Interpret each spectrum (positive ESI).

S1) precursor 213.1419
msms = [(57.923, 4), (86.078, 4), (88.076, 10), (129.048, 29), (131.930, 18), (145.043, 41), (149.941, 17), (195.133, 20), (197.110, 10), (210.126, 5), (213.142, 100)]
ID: Unassigned. It comes off at 215 s.

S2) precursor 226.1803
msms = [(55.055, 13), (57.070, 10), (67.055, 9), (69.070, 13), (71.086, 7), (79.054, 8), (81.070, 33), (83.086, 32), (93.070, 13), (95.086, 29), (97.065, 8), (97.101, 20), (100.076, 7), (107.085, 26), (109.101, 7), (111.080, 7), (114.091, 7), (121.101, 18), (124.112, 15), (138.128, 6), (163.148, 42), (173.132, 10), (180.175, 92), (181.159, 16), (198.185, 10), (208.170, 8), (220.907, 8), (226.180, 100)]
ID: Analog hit: FA 13:1;O2 | [M+H-H2O]+ | delta -0.9840 | +HN -O. Ion formula C13H24NO2+. Probably O replaced by NH (such as acid to amide); the site is not known. The link is tentative. It comes off at 259 s.
Fragment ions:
- 55.055 = C4H7+ (C9H17NO2 lost)
- 57.070 = C4H9+ (C9H15NO2 lost)
- 67.055 = C5H7+ (C8H17NO2 lost)
- 69.070 = C5H9+ (C8H15NO2 lost)
- 71.086 = C5H11+ (C8H13NO2 lost)
- 79.054 = C6H7+ (C7H17NO2 lost)
- 81.070 = C6H9+ (C7H15NO2 lost)
- 83.086 = C6H11+ (C7H13NO2 lost)
- 93.070 = C7H9+ (C6H15NO2 lost)
- 95.086 = C7H11+ (C6H13NO2 lost)
- 97.065 = C6H9O+ (C7H15NO lost)
- 97.101 = C7H13+ (C6H11NO2 lost)
- 100.076 = C5H10NO+ (C8H14O lost)
- 107.085 = C8H11+ (C5H13NO2 lost)
- 109.101 = C8H13+ (C5H11NO2 lost)
- 111.080 = C7H11O+ (C6H13NO lost)
- 114.091 = C6H12NO+ (C7H12O lost)
- 121.101 = C9H13+ (C4H11NO2 lost)
- 124.112 = C8H14N+ (C5H10O2 lost)
- 138.128 = C9H16N+ (C4H8O2 lost)
- 163.148 = C12H19+ (CH5NO2 lost)
- 180.175 = C12H22N+ (CH2O2 lost)
- 181.159 = C12H21O+ (CH3NO lost)
- 226.180 = precursor

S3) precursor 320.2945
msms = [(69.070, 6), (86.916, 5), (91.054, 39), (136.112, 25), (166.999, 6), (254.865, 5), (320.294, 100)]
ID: Composition C21H38NO+; not identified further. It comes off at 306 s.
Candidates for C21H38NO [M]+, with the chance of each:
- 16% benzyl-(2-hydroxydodecyl)-dimethylazanium, CCCCCCCCCCC(O)C[N+](C)(C)Cc1ccccc1
- 84% not listed
Fragment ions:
- 69.070 = C5H9+
- 91.054 = C7H7+
- 136.112 = C9H14N+ (C12H24O lost)
- 320.294 = precursor

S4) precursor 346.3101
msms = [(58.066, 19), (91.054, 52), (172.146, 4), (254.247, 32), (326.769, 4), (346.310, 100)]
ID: Likely formula C23H40NO ([M]+, ion C23H40NO+). It comes off at 313 s.
Candidates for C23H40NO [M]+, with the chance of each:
- 56% CC(=O)CCCCCCCCCCCC[N+](C)(C)Cc1ccccc1
- 44% not listed
Fragment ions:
- 58.066 = C3H8N+
- 91.054 = C7H7+
- 254.247 = C16H32NO+ (C7H8 lost)
- 346.310 = precursor

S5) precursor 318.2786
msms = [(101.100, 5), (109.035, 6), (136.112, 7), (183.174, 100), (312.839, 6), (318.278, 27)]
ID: Composition C21H36NO+; not identified further. It comes off at 319 s.
Fragment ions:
- 136.112 = C9H14N+ (C12H22O lost)
- 183.174 = C12H23O+ (C9H13N lost)
- 318.278 = precursor

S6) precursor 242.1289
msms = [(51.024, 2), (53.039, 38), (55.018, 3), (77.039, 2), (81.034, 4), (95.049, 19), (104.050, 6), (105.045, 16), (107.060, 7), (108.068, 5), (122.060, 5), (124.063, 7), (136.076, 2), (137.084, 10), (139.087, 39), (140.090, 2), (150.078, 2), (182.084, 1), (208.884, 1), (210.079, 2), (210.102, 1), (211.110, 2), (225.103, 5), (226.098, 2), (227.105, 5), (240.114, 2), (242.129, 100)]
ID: Likely formula C14H15N3O ([M+H]+, ion C14H16N3O+). Likely class: Benzene and substituted derivatives. It comes off at 337 s.
Candidates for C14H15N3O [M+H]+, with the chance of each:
- 46% 2-methoxy-5-methyl-4-phenyldiazenylaniline, COc1cc(N=Nc2ccccc2)c(C)cc1N
- 9% 5-methoxy-2-methyl-4-phenyldiazenylaniline, COc1cc(N)c(C)cc1N=Nc1ccccc1
- 4% 5-methoxy-2-methyl-3-phenyldiazenylaniline, COc1cc(N)c(C)c(N=Nc2ccccc2)c1
- 41% not listed
Fragment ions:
- 51.024 = C4H3+ (C10H13N3O lost)
- 53.039 = C4H5+ (C10H11N3O lost)
- 55.018 = C3H3O+ (C11H13N3 lost)
- 77.039 = C6H5+ (C8H11N3O lost)
- 81.034 = C5H5O+ (C9H11N3 lost)
- 95.049 = C6H7O+ (C8H9N3 lost)
- 104.050 = C7H6N+ (C7H10N2O lost)
- 105.045 = C6H5N2+ (C8H11NO lost)
- 107.060 = C6H7N2+ (C8H9NO lost)
- 108.068 = C6H8N2+•
- 122.060 = C7H8NO+ (C7H8N2 lost)
- 124.063 = C6H8N2O+•
- 136.076 = C8H10NO+ (C6H6N2 lost)
- 137.084 = C8H11NO+•
- 139.087 = C7H11N2O+ (C7H5N lost)
- 225.103 = C14H13N2O+ (NH3 lost)
- 226.098 = C13H12N3O+ (CH4 lost)
- 227.105 = C13H13N3O+•
- 242.129 = precursor

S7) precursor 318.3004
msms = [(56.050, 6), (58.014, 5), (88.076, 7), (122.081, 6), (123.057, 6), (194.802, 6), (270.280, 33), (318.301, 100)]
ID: Composition C18H40NO3+; not identified further. It comes off at 344 s.
Candidates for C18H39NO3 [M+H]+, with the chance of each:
- 27% N,N-bis(2-hydroxyethyl)tetradecan-1-amine oxide, CCCCCCCCCCCCCC[N+]([O-])(CCO)CCO
- 73% not listed
Fragment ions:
- 56.050 = C3H6N+
- 88.076 = C4H10NO+
- 122.081 = C4H12NO3+ (C14H28 lost)
- 270.280 = C17H36NO+ (CH4O2 lost)
- 318.301 = precursor

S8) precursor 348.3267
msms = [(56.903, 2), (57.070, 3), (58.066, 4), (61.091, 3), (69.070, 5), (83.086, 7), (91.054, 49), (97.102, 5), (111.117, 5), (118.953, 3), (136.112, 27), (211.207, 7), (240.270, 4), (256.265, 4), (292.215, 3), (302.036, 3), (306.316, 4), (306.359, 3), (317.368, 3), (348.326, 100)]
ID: Composition C23H42NO+; not identified further. Likely class: Benzene and substituted derivatives. It comes off at 345 s.
Fragment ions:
- 57.070 = C4H9+
- 58.066 = C3H8N+
- 69.070 = C5H9+
- 83.086 = C6H11+
- 91.054 = C7H7+
- 97.102 = C7H13+
- 111.117 = C8H15+
- 136.112 = C9H14N+
- 306.316 = C21H40N+ (C2H2O lost)
- 348.326 = precursor

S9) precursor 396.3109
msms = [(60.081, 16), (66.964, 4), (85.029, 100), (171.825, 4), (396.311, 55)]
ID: Composition C23H42NO4+; not identified further. Likely class: Fatty Acyls. It comes off at 352 s.
Fragment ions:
- 60.081 = C3H10N+
- 85.029 = C4H5O2+
- 396.311 = precursor

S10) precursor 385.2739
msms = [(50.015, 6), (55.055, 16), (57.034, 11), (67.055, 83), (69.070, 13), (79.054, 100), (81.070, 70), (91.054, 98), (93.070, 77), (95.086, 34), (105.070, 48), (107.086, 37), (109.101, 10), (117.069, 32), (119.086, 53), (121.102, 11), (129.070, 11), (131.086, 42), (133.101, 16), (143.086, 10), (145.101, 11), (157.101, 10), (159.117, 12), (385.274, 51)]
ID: Composition C25H37O3+; not identified further. It comes off at 356 s.
Fragment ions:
- 55.055 = C4H7+
- 57.034 = C3H5O+
- 67.055 = C5H7+
- 69.070 = C5H9+
- 79.054 = C6H7+
- 81.070 = C6H9+
- 91.054 = C7H7+
- 93.070 = C7H9+
- 95.086 = C7H11+
- 105.070 = C8H9+
- 107.086 = C8H11+
- 109.101 = C8H13+
- 117.069 = C9H9+
- 119.086 = C9H11+
- 121.102 = C9H13+
- 129.070 = C10H9+
- 131.086 = C10H11+
- 133.101 = C10H13+
- 143.086 = C11H11+
- 145.101 = C11H13+
- 157.101 = C12H13+
- 159.117 = C12H15+
- 385.274 = precursor

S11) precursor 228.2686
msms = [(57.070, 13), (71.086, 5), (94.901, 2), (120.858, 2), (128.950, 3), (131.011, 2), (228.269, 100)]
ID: Composition C15H34N+; not identified further. Likely class: Organonitrogen compounds. It comes off at 357 s.
Fragment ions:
- 57.070 = C4H9+ (C11H25N lost)
- 71.086 = C5H11+ (C10H23N lost)
- 228.269 = precursor

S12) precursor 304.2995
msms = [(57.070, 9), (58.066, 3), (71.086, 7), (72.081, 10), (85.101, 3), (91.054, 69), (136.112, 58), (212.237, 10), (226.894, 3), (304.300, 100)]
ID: Composition C21H38N+; not identified further. It comes off at 359 s.
Fragment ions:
- 57.070 = C4H9+
- 71.086 = C5H11+
- 72.081 = C4H10N+
- 85.101 = C6H13+
- 91.054 = C7H7+
- 136.112 = C9H14N+ (C12H24 lost)
- 212.237 = C14H30N+ (C7H8 lost)
- 304.300 = precursor

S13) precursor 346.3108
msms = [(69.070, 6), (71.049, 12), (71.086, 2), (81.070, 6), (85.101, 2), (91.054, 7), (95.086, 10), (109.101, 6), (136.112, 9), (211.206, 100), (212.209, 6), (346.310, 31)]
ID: Likely formula C23H40NO ([M]+, ion C23H40NO+). It comes off at 361 s.
Candidates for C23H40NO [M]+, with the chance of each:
- 17% CCCCCCCCCCC(=O)CCC[N+](C)(C)Cc1ccccc1 (in silico)
- 83% not listed
Fragment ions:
- 69.070 = C5H9+
- 71.049 = C4H7O+
- 81.070 = C6H9+
- 91.054 = C7H7+
- 95.086 = C7H11+
- 109.101 = C8H13+
- 136.112 = C9H14N+
- 211.206 = C14H27O+ (C9H13N lost)
- 346.310 = precursor

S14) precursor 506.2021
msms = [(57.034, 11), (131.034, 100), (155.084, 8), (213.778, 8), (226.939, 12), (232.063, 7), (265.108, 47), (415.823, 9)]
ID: Likely formula C25H28O10 ([M+NH4]+, ion C25H32NO10+). It comes off at 370 s.
Candidates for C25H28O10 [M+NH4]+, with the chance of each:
- 21% CC(C)(c1ccc(OCC(COC=O)OC=O)cc1)c1ccc(OCC(COC=O)OC=O)cc1 (in silico)
- 79% not listed
Fragment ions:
- 57.034 = C3H5O+
- 131.034 = C5H7O4+
- 265.108 = C14H17O5+

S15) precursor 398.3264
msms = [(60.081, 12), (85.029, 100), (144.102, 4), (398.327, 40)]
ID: Composition C23H44NO4+; not identified further. It comes off at 373 s.
Fragment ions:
- 60.081 = C3H10N+
- 85.029 = C4H5O2+
- 144.102 = C7H14NO2+
- 398.327 = precursor

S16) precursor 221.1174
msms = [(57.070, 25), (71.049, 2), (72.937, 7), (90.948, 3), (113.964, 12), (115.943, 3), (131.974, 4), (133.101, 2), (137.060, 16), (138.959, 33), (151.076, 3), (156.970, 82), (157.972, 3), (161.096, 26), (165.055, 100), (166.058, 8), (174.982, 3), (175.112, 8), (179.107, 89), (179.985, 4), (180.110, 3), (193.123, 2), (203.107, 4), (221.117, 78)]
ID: Composition C13H17O3+; not identified further. It comes off at 385 s.
Candidates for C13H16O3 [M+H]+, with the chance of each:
- 12% 1-(5-Acetyl-2-hydroxyphenyl)-3-methylbutan-1-one, CC(=O)c1ccc(O)c(C(=O)CC(C)C)c1
- 88% not listed
Fragment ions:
- 57.070 = C4H9+ (C9H8O3 lost)
- 137.060 = C8H9O2+ (C5H8O lost)
- 161.096 = C11H13O+ (C2H4O2 lost)
- 165.055 = C9H9O3+ (C4H8 lost)
- 175.112 = C12H15O+ (CH2O2 lost)
- 179.107 = C11H15O2+ (C2H2O lost)
- 221.117 = precursor

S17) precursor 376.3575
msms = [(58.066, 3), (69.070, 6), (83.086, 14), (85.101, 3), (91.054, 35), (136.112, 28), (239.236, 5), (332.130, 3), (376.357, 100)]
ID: Composition C25H46NO+; not identified further. It comes off at 388 s.
Fragment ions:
- 58.066 = C3H8N+
- 69.070 = C5H9+
- 83.086 = C6H11+
- 85.101 = C6H13+
- 91.054 = C7H7+
- 136.112 = C9H14N+
- 239.236 = C16H31O+ (C9H15N lost)
- 376.357 = precursor

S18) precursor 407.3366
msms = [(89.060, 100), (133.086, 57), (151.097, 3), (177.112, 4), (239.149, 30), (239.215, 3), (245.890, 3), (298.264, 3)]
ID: Formula C22H46O6, ion [M+H]+. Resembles Laureth-5 (CCCCCCCCCCCCOCCOCCOCCOCCOCCO) but not peak for peak; possibly an isomer. Chain isomers are possible. Class: Organooxygen compounds. It comes off at 421 s.
Fragment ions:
- 151.097 = C6H15O4+
- 239.149 = C10H23O6+ (C12H24 lost)

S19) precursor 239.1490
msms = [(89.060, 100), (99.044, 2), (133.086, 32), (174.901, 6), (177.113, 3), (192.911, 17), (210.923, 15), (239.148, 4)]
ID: Composition C10H23O6+; not identified further. Likely class: Organooxygen compounds. May be an in-source fragment. It comes off at 421 s.
Fragment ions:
- 89.060 = C4H9O2+ (C6H14O4 lost)
- 133.086 = C6H13O3+ (C4H10O3 lost)
- 239.148 = precursor

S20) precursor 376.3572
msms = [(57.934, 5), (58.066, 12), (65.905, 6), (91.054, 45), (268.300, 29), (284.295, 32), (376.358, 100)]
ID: Likely formula C25H46NO ([M]+, ion C25H46NO+). Likely class: Benzene and substituted derivatives. It comes off at 424 s.
Candidates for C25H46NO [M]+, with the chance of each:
- 46% benzyl-(2-hydroxyhexadecyl)-dimethylazanium, CCCCCCCCCCCCCCC(O)C[N+](C)(C)Cc1ccccc1
- 54% not listed
Fragment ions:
- 58.066 = C3H8N+
- 91.054 = C7H7+
- 268.300 = C18H38N+ (C7H8O lost)
- 284.295 = C18H38NO+ (C7H8 lost)
- 376.358 = precursor

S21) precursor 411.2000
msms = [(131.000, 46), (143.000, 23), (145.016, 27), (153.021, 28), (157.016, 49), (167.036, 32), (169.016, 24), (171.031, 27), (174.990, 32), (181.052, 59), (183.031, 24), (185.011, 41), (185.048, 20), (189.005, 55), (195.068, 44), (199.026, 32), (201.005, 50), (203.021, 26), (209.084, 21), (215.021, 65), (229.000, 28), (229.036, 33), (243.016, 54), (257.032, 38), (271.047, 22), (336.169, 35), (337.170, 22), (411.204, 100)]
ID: No confident match or formula. It comes off at 441 s.

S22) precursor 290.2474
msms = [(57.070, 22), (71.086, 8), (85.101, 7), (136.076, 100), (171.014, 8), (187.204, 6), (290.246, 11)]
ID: Likely formula C19H31NO ([M+H]+, ion C19H32NO+). It comes off at 444 s.
Fragment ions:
- 57.070 = C4H9+
- 71.086 = C5H11+
- 85.101 = C6H13+
- 136.076 = C8H10NO+ (C11H22 lost)
- 290.246 = precursor

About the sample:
Sample origin: Mus musculus
Instrument: Q Exactive
Sex: female
Method: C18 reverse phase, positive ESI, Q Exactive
Extract: methanol-water (1:1)
Material: vagina
Title: ABX 3D Mouse Plates 17-21
MassIVE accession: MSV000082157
